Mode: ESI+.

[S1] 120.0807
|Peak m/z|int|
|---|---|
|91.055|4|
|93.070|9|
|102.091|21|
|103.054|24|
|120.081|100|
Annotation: The ion is C8H10N+. Eluted at 8.9 min.
Fragment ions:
- 120.081 = C8H10N+ (precursor)
- 103.054 = C8H7+
- 93.070 = C7H9+
- 91.055 = C7H7+

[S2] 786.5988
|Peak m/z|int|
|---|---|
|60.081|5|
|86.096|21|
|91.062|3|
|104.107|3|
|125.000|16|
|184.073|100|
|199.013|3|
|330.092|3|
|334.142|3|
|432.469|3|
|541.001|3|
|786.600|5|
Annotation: [M+H]+ of PC 36:2, C44H84NO8P (rule-based lipid annotation). Only the total of carbons and double bonds is known. Eluted at 8.9 min.
Fragment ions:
- 786.600 = C44H85NO8P+ (precursor)
- 184.073 = C5H15NO4P+
- 125.000 = C2H6O4P+
- 86.096 = C5H12N+
- 60.081 = C3H10N+

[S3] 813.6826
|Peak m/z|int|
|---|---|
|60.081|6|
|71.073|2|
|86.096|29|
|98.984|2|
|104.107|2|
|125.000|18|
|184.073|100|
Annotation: [M+H]+ of SM 42:2;O2, C47H93N2O6P (rule-based lipid annotation). Eluted at 8.9 min.
Fragment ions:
- 184.073 = C5H15NO4P+
- 125.000 = C2H6O4P+
- 86.096 = C5H12N+
- 60.081 = C3H10N+

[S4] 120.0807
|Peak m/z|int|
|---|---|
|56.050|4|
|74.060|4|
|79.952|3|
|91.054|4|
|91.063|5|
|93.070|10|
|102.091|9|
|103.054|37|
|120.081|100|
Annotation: The ion is C8H10N+. Eluted at 9.0 min.
Fragment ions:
- 120.081 = C8H10N+ (precursor)
- 103.054 = C8H7+
- 93.070 = C7H9+
- 91.054 = C7H7+
- 56.050 = C3H6N+

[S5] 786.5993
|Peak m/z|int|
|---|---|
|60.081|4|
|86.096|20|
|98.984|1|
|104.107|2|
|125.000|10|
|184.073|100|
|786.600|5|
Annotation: Level 3: PC 36:2 | C44H84NO8P | [M+H]+. Only the total of carbons and double bonds is known. Eluted at 9.0 min.
Fragment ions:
- 786.600 = C44H85NO8P+ (precursor)
- 184.073 = C5H15NO4P+
- 125.000 = C2H6O4P+
- 86.096 = C5H12N+

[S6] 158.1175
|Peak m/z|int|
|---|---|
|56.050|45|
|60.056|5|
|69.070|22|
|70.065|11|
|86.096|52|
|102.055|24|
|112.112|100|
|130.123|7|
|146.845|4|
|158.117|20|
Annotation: Ion C8H16NO2+, likely [M+H]+ of C8H15NO2; structure open. Eluted at 9.0 min.
Fragment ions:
- 158.117 = C8H16NO2+ (precursor)
- 130.123 = C7H16NO+
- 112.112 = C7H14N+
- 102.055 = C4H8NO2+
- 86.096 = C5H12N+
- 70.065 = C4H8N+
- 69.070 = C5H9+
- 56.050 = C3H6N+
Ranked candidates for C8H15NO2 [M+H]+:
- 2-(ethenylamino)-4-methylpentanoic acid, C=CNC(CC(C)C)C(=O)O (0.13)
- 2-methyl-4-(2-methylpropyl)-1,3-oxazolidin-5-one, CC(C)CC1NC(C)OC1=O (0.04)
- not listed (0.83)

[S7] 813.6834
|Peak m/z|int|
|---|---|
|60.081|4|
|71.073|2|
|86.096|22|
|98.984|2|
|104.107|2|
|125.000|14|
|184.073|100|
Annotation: [M+H]+ of SM 42:2;O2, C47H93N2O6P (rule-based lipid annotation). Eluted at 9.0 min.
Fragment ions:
- 184.073 = C5H15NO4P+
- 125.000 = C2H6O4P+
- 86.096 = C5H12N+

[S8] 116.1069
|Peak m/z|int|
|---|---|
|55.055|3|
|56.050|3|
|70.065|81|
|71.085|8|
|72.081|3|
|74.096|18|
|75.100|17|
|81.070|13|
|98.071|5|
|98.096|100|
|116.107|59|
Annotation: The ion is C6H14NO+. Class: Organooxygen compounds. Eluted at 9.0 min.
Fragment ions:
- 116.107 = C6H14NO+ (precursor)
- 98.096 = C6H12N+
- 81.070 = C6H9+
- 74.096 = C4H12N+
- 71.085 = C5H11+
- 70.065 = C4H8N+

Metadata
Sample origin: Mus musculus
MS platform: Q Exactive
Study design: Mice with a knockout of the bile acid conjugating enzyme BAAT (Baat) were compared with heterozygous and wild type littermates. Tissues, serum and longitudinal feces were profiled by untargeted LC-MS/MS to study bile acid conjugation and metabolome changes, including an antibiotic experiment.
This injection: material: ileum; extract: 70% methanol
Dataset: BAAT knockout mouse metabolome
